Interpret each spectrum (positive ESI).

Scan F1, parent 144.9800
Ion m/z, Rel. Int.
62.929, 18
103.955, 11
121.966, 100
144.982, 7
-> No annotation. RT 10.4 min.

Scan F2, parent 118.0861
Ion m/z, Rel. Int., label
55.055, 6, C4H7+ (loss of CH5NO2)
56.050, 11, C3H6N+ (loss of C2H6O2)
72.081, 100, C4H10N+ (loss of CH2O2)
76.040, 6, C2H6NO2+ (loss of C3H6)
85.040, 12, 
118.086, 56, C5H12NO2+ precursor
-> Ion formula C5H12NO2+; adduct and structure open. Class: Carboxylic acids and derivatives. Confidence 1.00. RT 11.7 min.

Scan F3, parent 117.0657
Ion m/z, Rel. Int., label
56.050, 88, C3H6N+ (loss of CH3NO2)
58.066, 7, C3H8N+ (loss of CHNO2)
59.061, 8, C2H7N2+ (loss of C2H2O2)
60.045, 8, C2H6NO+ (loss of C2H3NO)
70.065, 58, 
71.069, 6, 
72.081, 66, 
73.076, 10, C3H9N2+ (loss of CO2)
74.080, 6, 
75.056, 35, C2H7N2O+ (loss of C2H2O)
76.040, 43, C2H6NO2+ (loss of C2H3N)
85.040, 100, C3H5N2O+ (loss of CH4O)
98.072, 5, 
117.066, 77, C4H9N2O2+ precursor
-> Ion formula C4H9N2O2+; adduct and structure open. Confidence 1.00. RT 11.7 min.

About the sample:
Sample origin: Homo sapiens
Instrument: Q Exactive
Preparation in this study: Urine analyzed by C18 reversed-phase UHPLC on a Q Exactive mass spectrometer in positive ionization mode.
Method: C18 RP-UHPLC positive mode, Q Exactive
Clinical group: type 1 diabetes
Material: urine
Dataset: SEED Grants - - Urine
